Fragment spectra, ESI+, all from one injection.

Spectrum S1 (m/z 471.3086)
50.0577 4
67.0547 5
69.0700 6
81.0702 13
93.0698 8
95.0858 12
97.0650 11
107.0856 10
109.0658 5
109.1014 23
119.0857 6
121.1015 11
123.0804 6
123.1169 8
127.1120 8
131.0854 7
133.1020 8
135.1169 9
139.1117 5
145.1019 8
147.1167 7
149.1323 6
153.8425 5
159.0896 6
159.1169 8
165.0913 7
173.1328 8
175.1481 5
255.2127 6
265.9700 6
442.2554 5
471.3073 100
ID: Formula C27H44O5 ([M+Na]+), rings plus double bonds: 6. No structure assigned. Retention 268 s.
Annotated peaks: 67.0547: C5H7+; 69.0700: C5H9+; 81.0702: C6H9+; 93.0698: C7H9+; 95.0858: C7H11+; 97.0650: C6H9O+; 107.0856: C8H11+; 109.0658: C7H9O+; 109.1014: C8H13+; 119.0857: C9H11+; 121.1015: C9H13+; 123.0804: C8H11O+; 123.1169: C9H15+; 127.1120: C8H15O+; 131.0854: C10H11+; 133.1020: C10H13+; 135.1169: C10H15+; 139.1117: C9H15O+; 145.1019: C11H13+; 147.1167: C11H15+; 149.1323: C11H17+; 159.1169: C12H15+; 165.0913: C10H13O2+; 173.1328: C13H17+; 175.1481: C13H19+; 471.3073: C27H44NaO5+ (precursor)

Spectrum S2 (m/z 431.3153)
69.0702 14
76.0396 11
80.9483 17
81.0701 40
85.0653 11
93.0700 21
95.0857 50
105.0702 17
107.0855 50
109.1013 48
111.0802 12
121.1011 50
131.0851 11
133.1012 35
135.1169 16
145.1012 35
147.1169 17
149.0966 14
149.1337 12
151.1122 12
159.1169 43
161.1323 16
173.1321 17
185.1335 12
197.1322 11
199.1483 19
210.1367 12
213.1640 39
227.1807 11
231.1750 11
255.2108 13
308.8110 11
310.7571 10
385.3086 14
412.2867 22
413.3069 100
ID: The ion is C27H43O4+. Class: Steroids and steroid derivatives. Retention 269 s.
Annotated peaks: 69.0702: C5H9+; 81.0701: C6H9+; 85.0653: C5H9O+; 93.0700: C7H9+; 95.0857: C7H11+; 105.0702: C8H9+; 107.0855: C8H11+; 109.1013: C8H13+; 111.0802: C7H11O+; 121.1011: C9H13+; 131.0851: C10H11+; 133.1012: C10H13+; 135.1169: C10H15+; 145.1012: C11H13+; 147.1169: C11H15+; 149.0966: C10H13O+; 151.1122: C10H15O+; 159.1169: C12H15+; 161.1323: C12H17+; 173.1321: C13H17+; 185.1335: C14H17+; 197.1322: C15H17+; 199.1483: C15H19+; 213.1640: C16H21+; 231.1750: C16H23O+; 255.2108: C19H27+; 413.3069: C27H41O3+

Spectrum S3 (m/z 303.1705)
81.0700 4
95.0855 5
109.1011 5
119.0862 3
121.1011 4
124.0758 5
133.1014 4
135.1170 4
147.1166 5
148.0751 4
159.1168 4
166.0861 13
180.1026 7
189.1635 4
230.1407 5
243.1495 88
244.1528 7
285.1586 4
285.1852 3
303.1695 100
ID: The ion is C17H23N2O3+. Class: Tetrapyrroles and derivatives. Retention 271 s.
Annotated peaks: 81.0700: C6H9+; 95.0855: C7H11+; 109.1011: C8H13+; 121.1011: C9H13+; 124.0758: C7H10NO+; 133.1014: C10H13+; 135.1170: C10H15+; 147.1166: C11H15+; 148.0751: C9H10NO+; 159.1168: C12H15+; 166.0861: C9H12NO2+; 180.1026: C10H14NO2+; 189.1635: C14H21+; 243.1495: C15H19N2O+; 303.1695: C17H23N2O3+ (precursor)

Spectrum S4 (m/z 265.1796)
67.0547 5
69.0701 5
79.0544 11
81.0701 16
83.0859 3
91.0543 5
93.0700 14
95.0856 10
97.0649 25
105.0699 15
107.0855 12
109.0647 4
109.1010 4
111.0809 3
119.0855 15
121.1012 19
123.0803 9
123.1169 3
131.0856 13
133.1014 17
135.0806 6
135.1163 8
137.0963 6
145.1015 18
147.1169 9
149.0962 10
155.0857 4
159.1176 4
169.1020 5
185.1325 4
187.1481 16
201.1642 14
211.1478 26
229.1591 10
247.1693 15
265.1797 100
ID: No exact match. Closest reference: FA 18:2;O3 ([M+H-2H2O]+ 293.2111), shifted by -28.0313 (-C2H4). Ion formula C16H25O3+. The link is tentative. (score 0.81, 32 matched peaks). Retention 272 s.
Annotated peaks: 67.0547: C5H7+; 69.0701: C5H9+; 79.0544: C6H7+; 81.0701: C6H9+; 83.0859: C6H11+; 91.0543: C7H7+; 93.0700: C7H9+; 95.0856: C7H11+; 97.0649: C6H9O+; 105.0699: C8H9+; 107.0855: C8H11+; 109.0647: C7H9O+; 109.1010: C8H13+; 119.0855: C9H11+; 121.1012: C9H13+; 123.0803: C8H11O+; 123.1169: C9H15+; 131.0856: C10H11+; 133.1014: C10H13+; 135.0806: C9H11O+; 135.1163: C10H15+; 137.0963: C9H13O+; 145.1015: C11H13+; 147.1169: C11H15+; 149.0962: C10H13O+; 159.1176: C12H15+; 201.1642: C15H21+; 211.1478: C16H19+; 229.1591: C16H21O+; 247.1693: C16H23O2+; 265.1797: C16H25O3+ (precursor)

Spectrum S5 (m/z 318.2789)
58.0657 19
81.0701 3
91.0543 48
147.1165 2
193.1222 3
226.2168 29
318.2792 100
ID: Likely formula C21H36NO ([M]+, ion C21H36NO+). Class: Benzene and substituted derivatives. Retention 273 s.
Annotated peaks: 58.0657: C3H8N+; 81.0701: C6H9+; 91.0543: C7H7+; 147.1165: C11H15+; 226.2168: C14H28NO+; 318.2792: C21H36NO+ (precursor)
Ranked candidates for C21H36NO [M]+: CC(=O)CCCCCCCCCC[N+](C)(C)Cc1ccccc1 (in silico) (23%); something else (77%)

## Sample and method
Species: Rattus norvegicus
Acquired on: Q Exactive
Study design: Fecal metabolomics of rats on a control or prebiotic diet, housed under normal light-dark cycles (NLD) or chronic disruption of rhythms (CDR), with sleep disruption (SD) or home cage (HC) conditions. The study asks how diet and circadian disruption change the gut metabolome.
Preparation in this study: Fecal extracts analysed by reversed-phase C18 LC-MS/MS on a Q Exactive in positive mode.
Sample metadata: setting: normal light-dark cycle; treatment: control diet; material: feces
Dataset: ONR Primary - Rat - fecal
Tags: ONR, Stool, metabolomics, sleep, GNPS
Repository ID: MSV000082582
